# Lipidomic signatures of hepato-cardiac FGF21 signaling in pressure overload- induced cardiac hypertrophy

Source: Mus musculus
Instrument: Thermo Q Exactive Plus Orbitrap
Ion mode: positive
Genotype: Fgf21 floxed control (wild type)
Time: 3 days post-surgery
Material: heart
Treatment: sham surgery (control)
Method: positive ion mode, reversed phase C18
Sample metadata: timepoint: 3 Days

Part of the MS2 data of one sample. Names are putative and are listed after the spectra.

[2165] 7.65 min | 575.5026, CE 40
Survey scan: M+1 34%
55.0551 15 C4H7+
57.0707 31 C4H9+
67.0550 58 C5H7+
69.0706 16 C5H9+
71.0862 18 C5H11+
79.0548 16 C6H7+
81.0705 58 C6H9+
83.0861 14 C6H11+
85.1017 10 C6H13+
93.0703 13 C7H9+
95.0859 49 C7H11+
109.1014 20 C8H13+
123.1169 9 C9H15+
575.5024 100 C37H67O4+ precursor
[2170] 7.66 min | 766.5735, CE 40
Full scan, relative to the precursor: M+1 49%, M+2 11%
60.0816 5 C3H10N+
71.0736 4
86.0969 29 C5H12N+
98.9845 4
124.9998 20 C2H6O4P+
184.0730 100 C5H15NO4P+
625.5177 4
[2184] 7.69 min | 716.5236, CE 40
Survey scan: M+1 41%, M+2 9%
55.0551 7 C4H7+
57.0707 15 C4H9+
67.0550 26 C5H7+
69.0706 8 C5H9+
71.0862 9 C5H11+
79.0548 7 C6H7+
81.0704 26 C6H9+
83.0861 5 C6H11+
85.1017 4 C6H13+
93.0703 5 C7H9+
95.0859 22 C7H11+
109.1013 8 C8H13+
184.0730 5
575.5023 100 C37H67O4+ (C2H8NO4P lost)
[2186] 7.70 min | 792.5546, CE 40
60.0816 6 C3H10N+
71.0736 4
86.0969 31 C5H12N+
98.9845 4 H4O4P+
104.1072 2
124.9998 23 C2H6O4P+
184.0730 100 C5H15NO4P+
651.5334 3
[2187] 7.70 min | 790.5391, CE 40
60.0816 6 C3H10N+
71.0736 4
79.0548 2
86.0969 30 C5H12N+
91.0547 3
98.9845 4 H4O4P+
124.9998 21 C2H6O4P+
184.0730 100 C5H15NO4P+
649.5186 9
[2192] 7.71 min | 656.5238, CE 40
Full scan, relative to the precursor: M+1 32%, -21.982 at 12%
67.0550 54 C5H7+
69.0705 23 C5H9+
79.0548 34 C6H7+
81.0705 52 C6H9+
91.0545 32 C7H7+
93.0704 24 C7H9+
95.0860 36 C7H11+
105.0701 21 C8H9+
119.0857 16 C9H11+
131.0856 15 C10H11+
133.1009 17 C10H13+
267.2098 14
337.2730 100 C21H37O3+
359.2547 16
[2206] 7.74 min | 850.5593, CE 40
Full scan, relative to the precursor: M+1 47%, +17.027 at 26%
60.0816 11
67.0549 11 C5H7+
79.0548 10 C6H7+
81.0704 9 C6H9+
86.0969 12
91.0546 14 C7H7+
95.0860 9 C7H11+
102.1280 100 C6H16N+
103.1313 14
124.9998 8
184.0730 39
385.2715 13 C18H42O6P+
386.2759 11
665.5490 45
[2227] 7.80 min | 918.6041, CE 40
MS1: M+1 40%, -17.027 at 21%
67.0549 11 C5H7+
71.0859 8 C5H11+
71.9738 6
79.0547 9 C6H7+
81.0706 9 C6H9+
86.0972 8
91.0548 17 C7H7+
93.0704 7 C7H9+
95.0857 16 C7H11+
105.0696 9 C8H9+
184.0734 21 C5H15NO4P+
355.3204 23 C22H43O3+
641.5515 100 C42H73O4+
825.2739 7
[2242] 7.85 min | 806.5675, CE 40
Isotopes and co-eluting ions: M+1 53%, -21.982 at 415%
60.0816 6 C3H10N+
71.0737 4
86.0970 30 C5H12N+
98.9845 4
124.9998 21 C2H6O4P+
184.0730 100 C5H15NO4P+
806.5679 2 C46H81NO8P+ precursor
[2249] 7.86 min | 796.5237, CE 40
60.0816 6 C3H10N+
71.0736 3
86.0969 29 C5H12N+
98.9845 4
124.9998 21
184.0730 100
[2250] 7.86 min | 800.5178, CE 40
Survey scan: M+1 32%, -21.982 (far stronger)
67.0550 14 C5H7+
81.0705 17 C6H9+
86.0970 38 C5H12N+
91.0546 18 C7H7+
102.0918 20 C5H12NO+
120.9663 38
124.9999 27
164.0080 41 C2H8NNaO4P+
184.0731 100
185.0767 36
186.0773 35 C8H12NO4+
659.4978 47
757.4745 23
800.5200 18 C44H76NNaO8P+ precursor
[2257] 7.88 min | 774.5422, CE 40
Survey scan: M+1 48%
55.0551 6 C4H7+
67.0550 23 C5H7+
79.0548 21 C6H7+
81.0705 16 C6H9+
91.0547 26 C7H7+
93.0703 14 C7H9+
95.0859 10 C7H11+
105.0702 12 C8H9+
107.0858 6 C8H11+
117.0700 6 C9H9+
119.0856 8 C9H11+
131.0854 6 C10H11+
385.2727 100
390.2756 28 C20H41NO4P+
[2258] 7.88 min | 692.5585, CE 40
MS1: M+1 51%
60.0816 6 C3H10N+
71.0736 4
86.0970 28 C5H12N+
98.9845 3
104.1075 2
124.9998 21 C2H6O4P+
184.0730 100 C5H15NO4P+
692.5587 3 C38H79NO7P+ precursor
[2266] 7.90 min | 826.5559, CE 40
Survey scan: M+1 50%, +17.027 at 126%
67.0548 29 C5H7+
71.0862 14 C5H11+
79.0547 23 C6H7+
81.0703 27 C6H9+
83.0861 14 C6H11+
85.1016 12 C6H13+
86.0967 22 C5H12N+
91.0545 39 C7H7+
95.0857 24 C7H11+
102.0552 72 C4H8NO2+
105.0700 20 C8H9+
184.0729 51 C5H15NO4P+
341.3037 47
627.5350 100 C41H71O4+ (C4H10NO6P lost)
[2268] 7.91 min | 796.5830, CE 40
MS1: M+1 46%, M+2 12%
60.0816 6 C3H10N+
71.0737 4
86.0970 28 C5H12N+
98.9845 4
104.1072 2
124.9998 20 C2H6O4P+
184.0730 100 C5H15NO4P+
796.5868 2 C45H83NO8P+ precursor
[2291] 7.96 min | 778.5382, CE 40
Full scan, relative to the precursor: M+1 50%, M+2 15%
57.0708 15 C4H9+
67.0550 19 C5H7+
71.0863 8 C5H11+
79.0548 16 C6H7+
81.0705 16 C6H9+
91.0547 25 C7H7+
93.0703 11 C7H9+
95.0859 13 C7H11+
105.0702 11 C8H9+
109.1014 6 C8H13+
117.0700 8 C9H9+
119.0857 7 C9H11+
131.0855 7 C10H11+
637.5184 100
[2323] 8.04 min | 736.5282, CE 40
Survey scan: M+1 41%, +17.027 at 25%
67.0550 34 C5H7+
79.0547 55 C6H7+
81.0702 38 C6H9+
86.0967 18 C5H12N+
88.1124 20 C5H14N+
91.0546 47 C7H7+
93.0701 32 C7H9+
95.0859 22 C7H11+
107.0859 23 C8H11+
124.9994 19 C2H6O4P+
131.0856 24 C10H11+
184.0728 69 C5H15NO4P+
359.2562 100
378.2776 34 C19H41NO4P+
[2325] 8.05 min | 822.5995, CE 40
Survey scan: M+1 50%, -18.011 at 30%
60.0816 6 C3H10N+
71.0736 4
86.0969 29 C5H12N+
98.9845 4
124.9998 20 C2H6O4P+
184.0730 100 C5H15NO4P+
822.5967 3 C47H85NO8P+ precursor
[2340] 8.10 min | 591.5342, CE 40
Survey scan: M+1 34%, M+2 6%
55.0551 26 C4H7+
57.0708 27 C4H9+
67.0550 26 C5H7+
69.0706 26 C5H9+
71.0861 21 C5H11+
79.0549 7 C6H7+
81.0704 34 C6H9+
83.0861 21 C6H11+
85.1018 9 C6H13+
95.0859 38 C7H11+
97.1014 12 C7H13+
109.1013 20 C8H13+
121.1014 7 C9H13+
591.5333 100 C38H71O4+ precursor
[2341] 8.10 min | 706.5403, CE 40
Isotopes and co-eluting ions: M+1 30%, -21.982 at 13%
67.0551 44 C5H7+
79.0548 52 C6H7+
81.0705 37 C6H9+
86.0970 25 C5H12N+
91.0545 71 C7H7+
93.0704 29 C7H9+
95.0859 27 C7H11+
105.0701 39 C8H9+
117.0700 23 C9H9+
119.0856 27 C9H11+
125.0000 25 C2H6O4P+
184.0732 100 C5H15NO4P+
361.2726 45 C23H37O3+
385.2716 48 C18H42O6P+

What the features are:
2165 (575.5026): The ion is C37H67O4+. Likely class: Glycerolipids.
2170 (766.5735): Level 3: PC O-36:5 | C44H80NO7P | [M+H]+. Sum composition; the individual chains are not resolved.
2184 (716.5236): Lipid: PE 34:2 (C39H74NO8P, [M+H]+). Only the total of carbons and double bonds is known.
2186 (792.5546): Best ion formula, uncertain: C45H79NO8P+.
2187 (790.5391): The ion is C45H77NO8P+. Likely class: Glycerophospholipids.
2192 (656.5238): C41H70NO5+; most likely C41H66O5 as [M+NH4]+. No structure assigned. Likely class: Glycerolipids.
2206 (850.5593): phosphatidylserine; PS 41:6; C47H80NO10P; [M+H]+. Only the total of carbons and double bonds is known.
2227 (918.6041): The ion is C48H89NO13P+. Likely class: Glycerophospholipids.
2242 (806.5675): Lipid PC 38:6 (C46H80NO8P, [M+H]+); chains and positions are not fixed.
2249 (796.5237): The ion is C45H76NNaO7P+. Likely class: Glycerophospholipids. This ion alone may not settle the call.
2250 (800.5178): The ion is C44H76NNaO8P+. Likely class: Glycerophospholipids. This ion alone may not settle the call.
2257 (774.5422): The ion is C45H77NO7P+. Likely class: Glycerophospholipids.
2258 (692.5585): [M+H]+ of PC O-30:0, C38H78NO7P (rule-based lipid annotation). Only the total of carbons and double bonds is known.
2266 (826.5559): C45H81NO10P+; most likely C45H80NO10P as [M+H]+. No structure assigned. Likely class: Glycerophospholipids.
Possible structures for C45H80NO10P [M+H]+ (probability): CCCCCC=CCC=CCC=CCC=CCCCC(=O)OC(COC(=O)CCCCCCCCCCCCCCCCC)COP(=O)(O)OCCNCC(=O)O 30%; CCCCCC=CCC=CCC=CCC=CCCCC(=O)OCC(COP(=O)(O)OCCNCC(=O)O)OC(=O)CCCCCCCCCCCCCCCCC (in silico) 3%; something else 67%
2268 (796.5830): The ion is C45H83NO8P+. Likely class: Glycerophospholipids.
2291 (778.5382): Fragments are those of a phosphatidylethanolamine. Mass fits PE 39:6, C44H76NO8P, as [M+H]+. Sum composition; the individual chains are not resolved.
2323 (736.5282): ether phosphatidylcholine; PC O-34:6; C42H74NO7P; [M+H]+.
2325 (822.5995): The ion is C47H85NO8P+. Likely class: Glycerophospholipids.
2340 (591.5342): C38H71O4+; most likely C38H72O5 as [M+H-H2O]+. No structure assigned. Likely class: Glycerolipids.
2341 (706.5403): phosphatidylcholine; PC 30:0; C38H76NO8P; [M+H]+. Only the total of carbons and double bonds is known.
